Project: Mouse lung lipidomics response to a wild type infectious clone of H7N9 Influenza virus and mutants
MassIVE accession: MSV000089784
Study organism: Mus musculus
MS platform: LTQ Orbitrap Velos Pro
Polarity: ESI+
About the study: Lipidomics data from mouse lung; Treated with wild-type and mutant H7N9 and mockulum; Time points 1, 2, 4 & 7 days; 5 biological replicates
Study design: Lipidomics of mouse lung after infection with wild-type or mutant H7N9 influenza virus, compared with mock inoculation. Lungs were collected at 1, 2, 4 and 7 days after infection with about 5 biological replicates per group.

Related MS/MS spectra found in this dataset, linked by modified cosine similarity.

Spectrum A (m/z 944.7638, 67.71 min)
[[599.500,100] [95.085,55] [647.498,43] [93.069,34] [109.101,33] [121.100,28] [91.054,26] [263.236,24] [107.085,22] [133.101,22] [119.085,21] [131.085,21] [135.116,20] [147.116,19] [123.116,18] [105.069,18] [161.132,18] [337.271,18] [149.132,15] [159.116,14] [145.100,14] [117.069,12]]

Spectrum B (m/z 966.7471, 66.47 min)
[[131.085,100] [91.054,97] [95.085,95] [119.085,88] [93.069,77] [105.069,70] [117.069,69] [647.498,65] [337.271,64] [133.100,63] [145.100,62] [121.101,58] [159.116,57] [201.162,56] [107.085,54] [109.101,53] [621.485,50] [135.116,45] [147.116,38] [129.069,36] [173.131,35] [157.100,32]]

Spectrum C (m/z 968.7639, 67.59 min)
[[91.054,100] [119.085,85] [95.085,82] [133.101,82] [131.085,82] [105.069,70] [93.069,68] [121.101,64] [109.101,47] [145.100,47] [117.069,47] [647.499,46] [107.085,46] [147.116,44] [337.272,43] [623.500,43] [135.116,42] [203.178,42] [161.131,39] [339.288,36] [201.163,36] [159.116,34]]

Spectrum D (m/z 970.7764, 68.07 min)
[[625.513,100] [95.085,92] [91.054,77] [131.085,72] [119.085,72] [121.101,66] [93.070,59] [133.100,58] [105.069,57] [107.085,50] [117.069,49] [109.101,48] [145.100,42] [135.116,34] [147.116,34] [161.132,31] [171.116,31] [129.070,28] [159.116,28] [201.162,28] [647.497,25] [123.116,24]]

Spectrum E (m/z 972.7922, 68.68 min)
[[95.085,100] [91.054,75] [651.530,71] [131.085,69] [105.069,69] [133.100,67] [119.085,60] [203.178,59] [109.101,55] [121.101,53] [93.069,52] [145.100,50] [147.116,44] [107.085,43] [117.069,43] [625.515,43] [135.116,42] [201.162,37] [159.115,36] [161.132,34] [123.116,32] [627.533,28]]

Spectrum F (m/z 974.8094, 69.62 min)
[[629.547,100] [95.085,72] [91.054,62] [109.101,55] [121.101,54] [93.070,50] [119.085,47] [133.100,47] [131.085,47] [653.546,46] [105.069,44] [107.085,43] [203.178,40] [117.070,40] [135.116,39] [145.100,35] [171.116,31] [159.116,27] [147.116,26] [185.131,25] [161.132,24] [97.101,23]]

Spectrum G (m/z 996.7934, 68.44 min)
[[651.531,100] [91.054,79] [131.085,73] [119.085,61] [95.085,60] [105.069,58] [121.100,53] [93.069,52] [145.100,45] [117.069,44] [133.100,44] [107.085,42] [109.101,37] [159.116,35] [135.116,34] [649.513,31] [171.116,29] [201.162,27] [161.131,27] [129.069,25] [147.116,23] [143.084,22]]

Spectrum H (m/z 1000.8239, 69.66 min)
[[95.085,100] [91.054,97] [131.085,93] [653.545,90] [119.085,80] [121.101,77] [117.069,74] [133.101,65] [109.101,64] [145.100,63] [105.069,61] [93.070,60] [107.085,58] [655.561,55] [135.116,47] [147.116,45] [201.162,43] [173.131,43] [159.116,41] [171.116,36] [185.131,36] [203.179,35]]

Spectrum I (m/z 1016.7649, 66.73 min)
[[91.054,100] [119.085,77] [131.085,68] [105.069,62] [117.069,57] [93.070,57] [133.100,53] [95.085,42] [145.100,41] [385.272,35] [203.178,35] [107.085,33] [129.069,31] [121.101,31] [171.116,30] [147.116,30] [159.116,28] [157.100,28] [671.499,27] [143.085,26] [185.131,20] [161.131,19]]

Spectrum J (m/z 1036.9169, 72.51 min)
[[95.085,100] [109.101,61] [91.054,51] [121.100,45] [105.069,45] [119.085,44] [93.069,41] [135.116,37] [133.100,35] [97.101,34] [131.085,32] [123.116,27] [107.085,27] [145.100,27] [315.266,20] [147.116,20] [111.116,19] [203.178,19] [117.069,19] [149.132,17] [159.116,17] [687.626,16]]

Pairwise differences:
F = D +H4 (4.033)
H = F +C2H2 (26.014)
D = C +H2 (2.012)
G = D +C2H2 (26.017)
D = A +C2H2 (26.013)
H = E +C2H4 (28.032)
J = H +C2H12 (36.093)
C = B +H2 (2.017)
I = C +C4 (48.001)

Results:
F: Ion formula probably C63H108NO6+.
D: [M+NH4]+ of TG 60:11, C63H100O6 (rule-based lipid annotation). Sum composition; the individual chains are not resolved.
H: [M+NH4]+ of TG 62:10, C65H106O6 (rule-based lipid annotation).
C: Level 3: TG 60:12 | C63H98O6 | [M+NH4]+. Sum composition; the individual chains are not resolved.
G: [M+NH4]+ of TG 62:12, C65H102O6 (rule-based lipid annotation).
A: Level 3: TG 58:10 | C61H98O6 | [M+NH4]+.
E: [M+NH4]+ of TG 60:10, C63H102O6 (rule-based lipid annotation). Only the total of carbons and double bonds is known.
J: Ion formula probably C67H122NO6+.
B: Main product ions: 131.085 C10H11+, 119.085 C9H11+, 105.069 C8H9+, 95.085 C7H11+, 93.069 C7H9+, 91.054 C7H7+. C63H100NO6+; most likely C63H96O6 as [M+NH4]+. No structure assigned. Likely class: Glycerolipids. (p = 1.00)
I: C67H102NO6+; most likely C67H98O6 as [M+NH4]+. No structure assigned. Likely class: Glycerolipids. (p = 0.98)
